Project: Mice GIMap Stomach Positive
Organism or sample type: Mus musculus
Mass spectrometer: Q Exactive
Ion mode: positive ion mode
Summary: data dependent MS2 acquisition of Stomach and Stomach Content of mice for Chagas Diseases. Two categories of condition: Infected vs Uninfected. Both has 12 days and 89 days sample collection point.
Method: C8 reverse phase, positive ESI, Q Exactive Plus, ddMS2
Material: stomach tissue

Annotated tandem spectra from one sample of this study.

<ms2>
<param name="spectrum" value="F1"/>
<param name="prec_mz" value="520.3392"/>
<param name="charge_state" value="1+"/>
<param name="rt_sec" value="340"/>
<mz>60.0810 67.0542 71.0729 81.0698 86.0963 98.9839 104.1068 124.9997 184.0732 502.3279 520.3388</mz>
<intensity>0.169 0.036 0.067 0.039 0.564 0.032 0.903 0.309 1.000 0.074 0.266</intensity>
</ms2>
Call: Level 3: LPC 18:2 | C26H50NO7P | [M+H]+.
Peak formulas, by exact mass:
- 520.3388 precursor
- 502.3279 C26H49NO6P+ (H2O lost)
- 184.0732 C5H15NO4P+
- 124.9997 C2H6O4P+
- 104.1068 C5H14NO+
- 86.0963 C5H12N+
- 60.0810 C3H10N+

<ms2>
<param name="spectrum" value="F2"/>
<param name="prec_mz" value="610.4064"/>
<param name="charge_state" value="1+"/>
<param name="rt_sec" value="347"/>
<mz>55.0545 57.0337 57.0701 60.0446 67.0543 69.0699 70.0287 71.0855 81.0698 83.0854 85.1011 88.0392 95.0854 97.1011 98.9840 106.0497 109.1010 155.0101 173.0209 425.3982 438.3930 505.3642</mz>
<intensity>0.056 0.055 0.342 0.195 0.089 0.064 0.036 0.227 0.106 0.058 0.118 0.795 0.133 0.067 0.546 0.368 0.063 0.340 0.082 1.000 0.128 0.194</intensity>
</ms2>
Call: Lipid LPS 24:0 (C30H60NO9P, [M+H]+); chains and positions are not fixed.
Peak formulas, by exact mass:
- 505.3642 C27H54O6P+
- 438.3930 C27H52NO3+
- 425.3982 C27H53O3+
- 173.0209 C3H10O6P+
- 155.0101 C3H8O5P+
- 109.1010 C8H13+
- 106.0497 C3H8NO3+
- 98.9840 H4O4P+
- 97.1011 C7H13+
- 95.0854 C7H11+
- 88.0392 C3H6NO2+
- 85.1011 C6H13+
- 83.0854 C6H11+
- 81.0698 C6H9+
- 71.0855 C5H11+
- 69.0699 C5H9+
- 67.0543 C5H7+
- 60.0446 C2H6NO+
- 57.0701 C4H9+
- 57.0337 C3H5O+
- 55.0545 C4H7+

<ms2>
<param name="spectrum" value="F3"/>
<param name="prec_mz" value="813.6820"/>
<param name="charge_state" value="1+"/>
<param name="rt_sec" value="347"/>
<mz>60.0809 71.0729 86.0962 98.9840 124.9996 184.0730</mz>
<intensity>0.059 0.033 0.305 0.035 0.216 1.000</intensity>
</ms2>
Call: SM 42:2;O2, C47H93N2O6P, [M+H]+; sphingomyelin by its class-specific fragments.
Peak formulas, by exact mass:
- 184.0730 C5H15NO4P+
- 124.9996 C2H6O4P+
- 86.0962 C5H12N+
- 60.0809 C3H10N+

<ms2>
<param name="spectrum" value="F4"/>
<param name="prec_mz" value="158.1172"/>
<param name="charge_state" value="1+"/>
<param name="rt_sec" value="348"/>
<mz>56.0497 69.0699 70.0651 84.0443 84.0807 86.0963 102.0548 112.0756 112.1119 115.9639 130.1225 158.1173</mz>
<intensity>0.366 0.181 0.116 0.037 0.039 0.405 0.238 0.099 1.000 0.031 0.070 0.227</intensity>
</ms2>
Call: Likely formula C8H15NO2 ([M+H]+, ion C8H16NO2+).
Peak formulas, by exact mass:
- 158.1173 precursor
- 130.1225 C7H16NO+ (CO lost)
- 112.1119 C7H14N+ (CH2O2 lost)
- 112.0756 C6H10NO+ (C2H6O lost)
- 102.0548 C4H8NO2+ (C4H8 lost)
- 86.0963 C5H12N+ (C3H4O2 lost)
- 70.0651 C4H8N+ (C4H8O2 lost)
- 69.0699 C5H9+ (C3H7NO2 lost)
- 56.0497 C3H6N+
Ranked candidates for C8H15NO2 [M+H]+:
- 2-(ethenylamino)-4-methylpentanoic acid, C=CNC(CC(C)C)C(=O)O (13%)
- 2-methyl-4-(2-methylpropyl)-1,3-oxazolidin-5-one, CC(C)CC1NC(C)OC1=O (4%)
- something else (83%)

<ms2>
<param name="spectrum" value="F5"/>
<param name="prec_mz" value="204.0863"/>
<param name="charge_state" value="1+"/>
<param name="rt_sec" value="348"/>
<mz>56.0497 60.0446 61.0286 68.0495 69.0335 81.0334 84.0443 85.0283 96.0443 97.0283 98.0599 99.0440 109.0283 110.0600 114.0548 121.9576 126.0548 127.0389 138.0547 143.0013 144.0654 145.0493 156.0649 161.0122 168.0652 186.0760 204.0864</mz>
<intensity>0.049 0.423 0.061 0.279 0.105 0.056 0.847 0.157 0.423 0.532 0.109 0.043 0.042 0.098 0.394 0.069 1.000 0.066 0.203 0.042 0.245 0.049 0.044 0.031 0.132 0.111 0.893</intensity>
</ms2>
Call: Ion formula C8H14NO5+; adduct and structure open.
Peak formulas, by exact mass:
- 204.0864 precursor
- 186.0760 C8H12NO4+ (H2O lost)
- 168.0652 C8H10NO3+ (2 H2O lost)
- 156.0649 C7H10NO3+ (CH4O2 lost)
- 145.0493 C6H9O4+ (C2H5NO lost)
- 144.0654 C6H10NO3+ (C2H4O2 lost)
- 138.0547 C7H8NO2+ (CH6O3 lost)
- 127.0389 C6H7O3+ (C2H7NO2 lost)
- 126.0548 C6H8NO2+ (C2H6O3 lost)
- 114.0548 C5H8NO2+ (C3H6O3 lost)
- 110.0600 C6H8NO+ (C2H6O4 lost)
- 109.0283 C6H5O2+ (C2H9NO3 lost)
- 99.0440 C5H7O2+
- 98.0599 C5H8NO+
- 97.0283 C5H5O2+
- 96.0443 C5H6NO+
- 85.0283 C4H5O2+
- 84.0443 C4H6NO+
- 81.0334 C5H5O+
- 69.0335 C4H5O+
- 68.0495 C4H6N+
- 61.0286 C2H5O2+
- 60.0446 C2H6NO+
- 56.0497 C3H6N+

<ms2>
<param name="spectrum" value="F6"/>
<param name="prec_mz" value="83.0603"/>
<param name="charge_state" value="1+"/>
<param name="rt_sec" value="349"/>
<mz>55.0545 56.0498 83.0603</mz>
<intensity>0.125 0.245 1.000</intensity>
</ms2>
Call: Likely formula C4H6N2 ([M+H]+, ion C4H7N2+).
Peak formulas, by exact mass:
- 83.0603 precursor
- 56.0498 C3H6N+ (HCN lost)
Ranked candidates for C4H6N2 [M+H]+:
- Fomepizole, Cc1cn[nH]c1 (25%)
- 4-methylimidazole, Cc1cnc[nH]1 (5%)
- N-methylpyrazole, Cn1cccn1 (4%)
- 5-methyl-1H-pyrazole, Cc1ccn[nH]1 (3%)
- 1-Methylimidazole, Cn1ccnc1 (3%)
- something else (60%)

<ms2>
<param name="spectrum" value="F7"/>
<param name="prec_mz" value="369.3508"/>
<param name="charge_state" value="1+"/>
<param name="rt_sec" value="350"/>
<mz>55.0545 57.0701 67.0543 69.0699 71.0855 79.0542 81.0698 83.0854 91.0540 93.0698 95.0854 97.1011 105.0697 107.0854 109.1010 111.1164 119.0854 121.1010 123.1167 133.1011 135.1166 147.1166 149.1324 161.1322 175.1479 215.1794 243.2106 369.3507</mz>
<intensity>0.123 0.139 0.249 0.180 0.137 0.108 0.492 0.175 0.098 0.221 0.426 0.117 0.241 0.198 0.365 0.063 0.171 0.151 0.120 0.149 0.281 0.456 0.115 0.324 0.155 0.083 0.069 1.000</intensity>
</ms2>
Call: Ion formula C27H45+; adduct and structure open.
Peak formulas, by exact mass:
- 369.3507 precursor
- 243.2106 C18H27+
- 215.1794 C16H23+
- 175.1479 C13H19+
- 161.1322 C12H17+
- 149.1324 C11H17+
- 147.1166 C11H15+
- 135.1166 C10H15+
- 133.1011 C10H13+
- 123.1167 C9H15+
- 121.1010 C9H13+
- 119.0854 C9H11+
- 111.1164 C8H15+
- 109.1010 C8H13+
- 107.0854 C8H11+
- 105.0697 C8H9+
- 97.1011 C7H13+
- 95.0854 C7H11+
- 93.0698 C7H9+
- 91.0540 C7H7+
- 83.0854 C6H11+
- 81.0698 C6H9+
- 79.0542 C6H7+
- 71.0855 C5H11+
- 69.0699 C5H9+
- 67.0543 C5H7+
- 57.0701 C4H9+
- 55.0545 C4H7+

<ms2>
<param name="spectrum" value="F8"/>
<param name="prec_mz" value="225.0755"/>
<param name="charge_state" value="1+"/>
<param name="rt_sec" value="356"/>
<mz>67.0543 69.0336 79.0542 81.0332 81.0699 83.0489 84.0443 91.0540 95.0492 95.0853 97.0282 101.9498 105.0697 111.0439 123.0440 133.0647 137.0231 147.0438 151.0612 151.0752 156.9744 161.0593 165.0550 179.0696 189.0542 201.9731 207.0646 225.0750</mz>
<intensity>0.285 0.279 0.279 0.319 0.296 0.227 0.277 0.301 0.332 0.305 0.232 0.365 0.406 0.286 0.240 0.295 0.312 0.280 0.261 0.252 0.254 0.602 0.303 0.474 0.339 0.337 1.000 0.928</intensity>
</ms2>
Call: Level 4: C11H12O5 | [M+H]+.
Peak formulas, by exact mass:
- 225.0750 precursor
- 207.0646 C11H11O4+ (H2O lost)
- 189.0542 C11H9O3+ (2 H2O lost)
- 179.0696 C10H11O3+ (CH2O2 lost)
- 165.0550 C9H9O3+ (C2H4O2 lost)
- 161.0593 C10H9O2+ (CH2O2 + H2O lost)
- 151.0752 C9H11O2+ (C2H2O3 lost)
- 147.0438 C9H7O2+ (C2H6O3 lost)
- 137.0231 C7H5O3+ (C4H8O2 lost)
- 133.0647 C9H9O+ (C2H4O4 lost)
- 123.0440 C7H7O2+
- 111.0439 C6H7O2+
- 105.0697 C8H9+
- 97.0282 C5H5O2+
- 95.0853 C7H11+
- 95.0492 C6H7O+
- 91.0540 C7H7+
- 83.0489 C5H7O+
- 81.0699 C6H9+
- 81.0332 C5H5O+
- 79.0542 C6H7+
- 69.0336 C4H5O+
- 67.0543 C5H7+

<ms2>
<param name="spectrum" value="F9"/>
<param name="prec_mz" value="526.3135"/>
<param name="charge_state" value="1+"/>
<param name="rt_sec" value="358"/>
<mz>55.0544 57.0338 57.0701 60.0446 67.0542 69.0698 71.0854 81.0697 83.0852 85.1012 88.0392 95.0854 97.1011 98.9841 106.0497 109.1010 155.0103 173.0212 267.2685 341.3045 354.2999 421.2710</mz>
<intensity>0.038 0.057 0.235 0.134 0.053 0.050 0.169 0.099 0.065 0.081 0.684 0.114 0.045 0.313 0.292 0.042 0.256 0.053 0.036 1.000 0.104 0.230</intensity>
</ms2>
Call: Lipid LPS 18:0 (C24H48NO9P, [M+H]+); chains and positions are not fixed.
Peak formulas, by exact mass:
- 421.2710 C21H42O6P+
- 354.2999 C21H40NO3+
- 341.3045 C21H41O3+
- 173.0212 C3H10O6P+
- 155.0103 C3H8O5P+
- 109.1010 C8H13+
- 106.0497 C3H8NO3+
- 98.9841 H4O4P+
- 97.1011 C7H13+
- 95.0854 C7H11+
- 88.0392 C3H6NO2+
- 85.1012 C6H13+
- 83.0852 C6H11+
- 81.0697 C6H9+
- 71.0854 C5H11+
- 69.0698 C5H9+
- 67.0542 C5H7+
- 60.0446 C2H6NO+
- 57.0701 C4H9+
- 57.0338 C3H5O+

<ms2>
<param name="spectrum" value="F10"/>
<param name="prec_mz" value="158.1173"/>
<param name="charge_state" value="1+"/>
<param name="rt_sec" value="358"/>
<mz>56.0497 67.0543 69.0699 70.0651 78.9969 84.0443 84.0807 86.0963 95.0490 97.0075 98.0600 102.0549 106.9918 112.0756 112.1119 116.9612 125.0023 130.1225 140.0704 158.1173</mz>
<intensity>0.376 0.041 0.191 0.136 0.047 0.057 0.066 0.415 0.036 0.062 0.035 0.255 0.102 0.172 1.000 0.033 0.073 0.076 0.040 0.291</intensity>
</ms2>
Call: Likely formula C8H15NO2 ([M+H]+, ion C8H16NO2+).
Peak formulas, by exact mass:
- 158.1173 precursor
- 130.1225 C7H16NO+ (CO lost)
- 112.1119 C7H14N+ (CH2O2 lost)
- 112.0756 C6H10NO+ (C2H6O lost)
- 102.0549 C4H8NO2+ (C4H8 lost)
- 86.0963 C5H12N+ (C3H4O2 lost)
- 84.0807 C5H10N+ (C3H6O2 lost)
- 84.0443 C4H6NO+ (C4H10O lost)
- 70.0651 C4H8N+ (C4H8O2 lost)
- 69.0699 C5H9+ (C3H7NO2 lost)
- 67.0543 C5H7+ (C3H9NO2 lost)
- 56.0497 C3H6N+
Ranked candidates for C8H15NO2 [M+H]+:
- 2-(ethenylamino)-4-methylpentanoic acid, C=CNC(CC(C)C)C(=O)O (13%)
- 2-methyl-4-(2-methylpropyl)-1,3-oxazolidin-5-one, CC(C)CC1NC(C)OC1=O (4%)
- something else (83%)

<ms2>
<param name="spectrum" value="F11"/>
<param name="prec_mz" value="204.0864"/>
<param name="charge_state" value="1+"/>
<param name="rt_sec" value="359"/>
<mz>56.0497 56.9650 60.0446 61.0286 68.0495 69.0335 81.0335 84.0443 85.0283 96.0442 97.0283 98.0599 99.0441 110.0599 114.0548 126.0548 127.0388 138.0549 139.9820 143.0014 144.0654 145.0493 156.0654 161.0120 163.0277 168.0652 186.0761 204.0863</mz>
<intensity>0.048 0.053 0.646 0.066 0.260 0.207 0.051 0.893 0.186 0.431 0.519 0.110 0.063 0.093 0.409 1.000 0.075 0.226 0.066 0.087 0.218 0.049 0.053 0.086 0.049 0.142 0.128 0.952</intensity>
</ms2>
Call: Ion formula C8H14NO5+; adduct and structure open.
Peak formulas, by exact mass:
- 204.0863 precursor
- 186.0761 C8H12NO4+ (H2O lost)
- 168.0652 C8H10NO3+ (2 H2O lost)
- 156.0654 C7H10NO3+ (CH4O2 lost)
- 145.0493 C6H9O4+ (C2H5NO lost)
- 144.0654 C6H10NO3+ (C2H4O2 lost)
- 138.0549 C7H8NO2+ (CH6O3 lost)
- 127.0388 C6H7O3+ (C2H7NO2 lost)
- 126.0548 C6H8NO2+ (C2H6O3 lost)
- 114.0548 C5H8NO2+ (C3H6O3 lost)
- 110.0599 C6H8NO+ (C2H6O4 lost)
- 99.0441 C5H7O2+
- 98.0599 C5H8NO+
- 97.0283 C5H5O2+
- 96.0442 C5H6NO+
- 85.0283 C4H5O2+
- 84.0443 C4H6NO+
- 81.0335 C5H5O+
- 69.0335 C4H5O+
- 68.0495 C4H6N+
- 61.0286 C2H5O2+
- 60.0446 C2H6NO+
- 56.0497 C3H6N+

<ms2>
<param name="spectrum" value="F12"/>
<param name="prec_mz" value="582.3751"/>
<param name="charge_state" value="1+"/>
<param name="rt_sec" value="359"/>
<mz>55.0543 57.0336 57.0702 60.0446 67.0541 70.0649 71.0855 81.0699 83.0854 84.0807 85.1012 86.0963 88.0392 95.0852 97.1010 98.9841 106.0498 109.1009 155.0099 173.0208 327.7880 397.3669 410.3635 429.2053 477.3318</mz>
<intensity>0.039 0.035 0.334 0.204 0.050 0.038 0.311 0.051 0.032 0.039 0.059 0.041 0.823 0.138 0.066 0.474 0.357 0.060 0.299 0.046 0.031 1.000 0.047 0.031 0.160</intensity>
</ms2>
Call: Lipid LPS 22:0 (C28H56NO9P, [M+H]+); chains and positions are not fixed.
Peak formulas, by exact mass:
- 477.3318 C25H50O6P+
- 410.3635 C25H48NO3+
- 397.3669 C25H49O3+
- 173.0208 C3H10O6P+
- 155.0099 C3H8O5P+
- 109.1009 C8H13+
- 106.0498 C3H8NO3+
- 98.9841 H4O4P+
- 97.1010 C7H13+
- 95.0852 C7H11+
- 88.0392 C3H6NO2+
- 86.0963 C5H12N+
- 85.1012 C6H13+
- 81.0699 C6H9+
- 71.0855 C5H11+
- 67.0541 C5H7+
- 60.0446 C2H6NO+
- 57.0702 C4H9+

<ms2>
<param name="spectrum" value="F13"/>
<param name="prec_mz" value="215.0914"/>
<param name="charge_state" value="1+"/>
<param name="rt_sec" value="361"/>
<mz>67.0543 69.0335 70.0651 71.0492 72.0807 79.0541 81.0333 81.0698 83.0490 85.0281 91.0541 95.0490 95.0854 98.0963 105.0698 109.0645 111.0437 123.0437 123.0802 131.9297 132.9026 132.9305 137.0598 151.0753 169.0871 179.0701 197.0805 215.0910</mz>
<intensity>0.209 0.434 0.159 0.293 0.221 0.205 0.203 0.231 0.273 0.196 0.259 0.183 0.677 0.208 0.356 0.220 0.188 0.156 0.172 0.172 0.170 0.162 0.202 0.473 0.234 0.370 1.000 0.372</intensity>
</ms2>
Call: Ion C10H15O5+; neutral C10H14O5, RDBE 4; structure open.
Peak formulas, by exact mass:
- 215.0910 precursor
- 197.0805 C10H13O4+ (H2O lost)
- 179.0701 C10H11O3+ (2 H2O lost)
- 151.0753 C9H11O2+ (CH2O2 + H2O lost)
- 137.0598 C8H9O2+ (C2H6O3 lost)
- 123.0802 C8H11O+ (C2H4O4 lost)
- 123.0437 C7H7O2+ (C3H8O3 lost)
- 111.0437 C6H7O2+
- 109.0645 C7H9O+
- 105.0698 C8H9+
- 95.0854 C7H11+
- 95.0490 C6H7O+
- 91.0541 C7H7+
- 85.0281 C4H5O2+
- 83.0490 C5H7O+
- 81.0698 C6H9+
- 81.0333 C5H5O+
- 79.0541 C6H7+
- 71.0492 C4H7O+
- 69.0335 C4H5O+
- 67.0543 C5H7+

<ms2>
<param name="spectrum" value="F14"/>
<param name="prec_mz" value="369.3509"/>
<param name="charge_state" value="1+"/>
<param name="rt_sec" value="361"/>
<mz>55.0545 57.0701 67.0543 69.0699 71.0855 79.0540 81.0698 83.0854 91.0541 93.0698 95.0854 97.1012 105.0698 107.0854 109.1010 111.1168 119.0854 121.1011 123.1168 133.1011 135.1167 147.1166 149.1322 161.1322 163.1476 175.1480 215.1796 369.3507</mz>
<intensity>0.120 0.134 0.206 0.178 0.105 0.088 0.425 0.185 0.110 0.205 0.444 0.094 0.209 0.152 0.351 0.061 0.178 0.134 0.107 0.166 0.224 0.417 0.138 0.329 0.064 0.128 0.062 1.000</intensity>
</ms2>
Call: Ion formula C27H45+; adduct and structure open.
Peak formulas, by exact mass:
- 369.3507 precursor
- 215.1796 C16H23+
- 175.1480 C13H19+
- 163.1476 C12H19+
- 161.1322 C12H17+
- 149.1322 C11H17+
- 147.1166 C11H15+
- 135.1167 C10H15+
- 133.1011 C10H13+
- 123.1168 C9H15+
- 121.1011 C9H13+
- 119.0854 C9H11+
- 111.1168 C8H15+
- 109.1010 C8H13+
- 107.0854 C8H11+
- 105.0698 C8H9+
- 97.1012 C7H13+
- 95.0854 C7H11+
- 93.0698 C7H9+
- 91.0541 C7H7+
- 83.0854 C6H11+
- 81.0698 C6H9+
- 79.0540 C6H7+
- 71.0855 C5H11+
- 69.0699 C5H9+
- 67.0543 C5H7+
- 57.0701 C4H9+
- 55.0545 C4H7+

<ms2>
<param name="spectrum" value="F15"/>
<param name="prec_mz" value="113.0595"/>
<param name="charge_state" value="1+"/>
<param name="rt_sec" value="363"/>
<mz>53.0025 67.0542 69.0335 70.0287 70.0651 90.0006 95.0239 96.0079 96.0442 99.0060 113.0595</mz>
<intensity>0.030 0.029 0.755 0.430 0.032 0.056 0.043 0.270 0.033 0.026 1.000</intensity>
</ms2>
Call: Ion formula C6H9O2+; adduct and structure open.
Peak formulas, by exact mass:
- 113.0595 precursor
- 69.0335 C4H5O+ (C2H4O lost)
Ranked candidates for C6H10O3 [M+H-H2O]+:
- (Hydroxyethyl)methacrylate, C=C(C)C(=O)OCCO (49%)
- something else (51%)

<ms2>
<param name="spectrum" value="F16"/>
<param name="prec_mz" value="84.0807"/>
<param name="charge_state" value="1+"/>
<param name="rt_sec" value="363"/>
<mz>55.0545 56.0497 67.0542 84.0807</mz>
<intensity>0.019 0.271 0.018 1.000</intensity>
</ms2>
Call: Ion formula C5H10N+; adduct and structure open.
Peak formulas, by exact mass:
- 84.0807 precursor
- 67.0542 C5H7+ (NH3 lost)
- 56.0497 C3H6N+ (C2H4 lost)
- 55.0545 C4H7+ (CH3N lost)
Ranked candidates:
- Prolinol, OCC1CCCN1 as [M+H-H2O]+ (21%)
- piperidin-3-ol, OC1CCCNC1 as [M+H-H2O]+ (10%)
- Tetrahydropyridine, C1=CNCCC1 as [M+H]+ (5%)
- something else (64%)

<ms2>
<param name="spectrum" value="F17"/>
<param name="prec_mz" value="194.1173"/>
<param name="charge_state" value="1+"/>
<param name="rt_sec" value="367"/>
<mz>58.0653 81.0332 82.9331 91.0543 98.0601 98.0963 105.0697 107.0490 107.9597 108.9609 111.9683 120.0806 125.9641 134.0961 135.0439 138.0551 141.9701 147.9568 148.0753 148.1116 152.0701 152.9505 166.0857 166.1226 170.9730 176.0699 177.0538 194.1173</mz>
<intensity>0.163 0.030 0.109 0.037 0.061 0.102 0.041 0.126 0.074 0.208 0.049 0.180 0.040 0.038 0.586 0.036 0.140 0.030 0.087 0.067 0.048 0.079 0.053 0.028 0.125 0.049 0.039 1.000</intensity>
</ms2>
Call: Ion formula C11H16NO2+; adduct and structure open.
Peak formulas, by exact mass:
- 194.1173 precursor
- 166.1226 C10H16NO+ (CO lost)
- 166.0857 C9H12NO2+ (C2H4 lost)
- 152.0701 C8H10NO2+ (C3H6 lost)
- 148.1116 C10H14N+ (CH2O2 lost)
- 148.0753 C9H10NO+ (C2H6O lost)
- 138.0551 C7H8NO2+ (C4H8 lost)
- 135.0439 C8H7O2+ (C3H9N lost)
- 134.0961 C9H12N+ (C2H4O2 lost)
- 120.0806 C8H10N+ (C3H6O2 lost)
- 107.0490 C7H7O+ (C4H9NO lost)
- 105.0697 C8H9+ (C3H7NO2 lost)
- 98.0963 C6H12N+ (C5H4O2 lost)
- 98.0601 C5H8NO+ (C6H8O lost)
- 91.0543 C7H7+
- 81.0332 C5H5O+
- 58.0653 C3H8N+

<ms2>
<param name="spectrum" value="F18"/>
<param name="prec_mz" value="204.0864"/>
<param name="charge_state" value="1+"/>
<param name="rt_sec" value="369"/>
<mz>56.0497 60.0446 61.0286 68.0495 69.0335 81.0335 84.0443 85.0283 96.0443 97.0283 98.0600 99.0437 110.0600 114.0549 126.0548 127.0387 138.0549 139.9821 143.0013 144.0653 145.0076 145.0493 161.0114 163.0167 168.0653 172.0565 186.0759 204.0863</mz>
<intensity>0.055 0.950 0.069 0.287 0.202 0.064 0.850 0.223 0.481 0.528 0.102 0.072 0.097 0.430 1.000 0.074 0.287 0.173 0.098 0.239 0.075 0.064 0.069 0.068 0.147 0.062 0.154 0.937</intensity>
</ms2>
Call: Ion formula C8H14NO5+; adduct and structure open. Class: Organooxygen compounds.
Peak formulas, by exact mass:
- 204.0863 precursor
- 186.0759 C8H12NO4+ (H2O lost)
- 168.0653 C8H10NO3+ (2 H2O lost)
- 145.0493 C6H9O4+ (C2H5NO lost)
- 144.0653 C6H10NO3+ (C2H4O2 lost)
- 138.0549 C7H8NO2+ (CH6O3 lost)
- 127.0387 C6H7O3+ (C2H7NO2 lost)
- 126.0548 C6H8NO2+ (C2H6O3 lost)
- 114.0549 C5H8NO2+ (C3H6O3 lost)
- 110.0600 C6H8NO+ (C2H6O4 lost)
- 99.0437 C5H7O2+
- 98.0600 C5H8NO+
- 97.0283 C5H5O2+
- 96.0443 C5H6NO+
- 85.0283 C4H5O2+
- 84.0443 C4H6NO+
- 81.0335 C5H5O+
- 69.0335 C4H5O+
- 68.0495 C4H6N+
- 61.0286 C2H5O2+
- 60.0446 C2H6NO+
- 56.0497 C3H6N+

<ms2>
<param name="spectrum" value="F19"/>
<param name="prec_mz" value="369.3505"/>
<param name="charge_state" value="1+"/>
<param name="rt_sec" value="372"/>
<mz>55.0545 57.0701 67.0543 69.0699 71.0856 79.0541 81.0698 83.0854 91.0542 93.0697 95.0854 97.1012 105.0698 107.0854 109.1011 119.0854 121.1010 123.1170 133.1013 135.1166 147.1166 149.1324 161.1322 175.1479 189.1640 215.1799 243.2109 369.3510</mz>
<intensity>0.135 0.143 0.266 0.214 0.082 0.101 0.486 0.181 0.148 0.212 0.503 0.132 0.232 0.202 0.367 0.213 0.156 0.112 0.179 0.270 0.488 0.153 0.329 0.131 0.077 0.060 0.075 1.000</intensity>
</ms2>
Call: Ion formula C27H45+; adduct and structure open.
Peak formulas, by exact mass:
- 369.3510 precursor
- 243.2109 C18H27+
- 215.1799 C16H23+
- 189.1640 C14H21+
- 175.1479 C13H19+
- 161.1322 C12H17+
- 149.1324 C11H17+
- 147.1166 C11H15+
- 135.1166 C10H15+
- 133.1013 C10H13+
- 123.1170 C9H15+
- 121.1010 C9H13+
- 119.0854 C9H11+
- 109.1011 C8H13+
- 107.0854 C8H11+
- 105.0698 C8H9+
- 97.1012 C7H13+
- 95.0854 C7H11+
- 93.0697 C7H9+
- 91.0542 C7H7+
- 83.0854 C6H11+
- 81.0698 C6H9+
- 79.0541 C6H7+
- 71.0856 C5H11+
- 69.0699 C5H9+
- 67.0543 C5H7+
- 57.0701 C4H9+
- 55.0545 C4H7+

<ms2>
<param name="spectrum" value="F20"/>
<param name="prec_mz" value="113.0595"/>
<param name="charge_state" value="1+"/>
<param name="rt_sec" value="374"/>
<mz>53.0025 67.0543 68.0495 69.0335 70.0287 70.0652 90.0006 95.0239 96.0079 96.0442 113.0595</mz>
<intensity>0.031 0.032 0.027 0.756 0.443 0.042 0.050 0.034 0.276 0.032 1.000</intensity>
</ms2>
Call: Ion formula C6H9O2+; adduct and structure open. Class: Carboxylic acids and derivatives.
Peak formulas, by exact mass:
- 113.0595 precursor
- 69.0335 C4H5O+ (C2H4O lost)
- 67.0543 C5H7+ (CH2O2 lost)
- 53.0025 C3HO+ (C3H8O lost)
Ranked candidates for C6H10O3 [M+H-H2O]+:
- (Hydroxyethyl)methacrylate, C=C(C)C(=O)OCCO (49%)
- something else (51%)

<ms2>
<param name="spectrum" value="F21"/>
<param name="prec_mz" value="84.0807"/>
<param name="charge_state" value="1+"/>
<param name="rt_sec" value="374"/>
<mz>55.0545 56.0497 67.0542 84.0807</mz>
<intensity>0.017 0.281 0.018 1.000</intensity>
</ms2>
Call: Ion formula C5H10N+; adduct and structure open.
Peak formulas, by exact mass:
- 84.0807 precursor
- 67.0542 C5H7+ (NH3 lost)
- 56.0497 C3H6N+ (C2H4 lost)
- 55.0545 C4H7+ (CH3N lost)
Ranked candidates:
- Prolinol, OCC1CCCN1 as [M+H-H2O]+ (11%)
- piperidin-3-ol, OC1CCCNC1 as [M+H-H2O]+ (10%)
- Tetrahydropyridine, C1=CNCCC1 as [M+H]+ (5%)
- something else (74%)

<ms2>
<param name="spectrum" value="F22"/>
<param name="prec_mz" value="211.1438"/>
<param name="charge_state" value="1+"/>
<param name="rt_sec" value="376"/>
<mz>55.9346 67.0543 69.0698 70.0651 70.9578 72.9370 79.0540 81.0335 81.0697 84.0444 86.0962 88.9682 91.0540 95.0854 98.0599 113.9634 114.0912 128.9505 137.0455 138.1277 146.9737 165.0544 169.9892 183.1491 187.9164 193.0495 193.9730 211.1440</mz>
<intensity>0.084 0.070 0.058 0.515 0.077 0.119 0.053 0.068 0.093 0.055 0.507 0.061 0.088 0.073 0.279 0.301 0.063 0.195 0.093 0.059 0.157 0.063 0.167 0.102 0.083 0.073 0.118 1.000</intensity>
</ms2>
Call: Ion formula C11H19N2O2+; adduct and structure open. Class: Carboxylic acids and derivatives.
Peak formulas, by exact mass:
- 211.1440 precursor
- 183.1491 C10H19N2O+ (CO lost)
- 138.1277 C9H16N+ (C2H3NO2 lost)
- 114.0912 C6H12NO+ (C5H7NO lost)
- 98.0599 C5H8NO+
- 95.0854 C7H11+
- 91.0540 C7H7+
- 86.0962 C5H12N+
- 84.0444 C4H6NO+
- 81.0697 C6H9+
- 81.0335 C5H5O+
- 79.0540 C6H7+
- 70.0651 C4H8N+
- 69.0698 C5H9+
- 67.0543 C5H7+
Ranked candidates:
- Pro-ile, CCC(C)C(NC(=O)C1CCCN1)C(=O)O as [M+H-H2O]+ (6%)
- Cyclo(proline-leucine), CC(C)CC1NC(=O)C2CCCN2C1=O as [M+H]+ (6%)
- something else (88%)
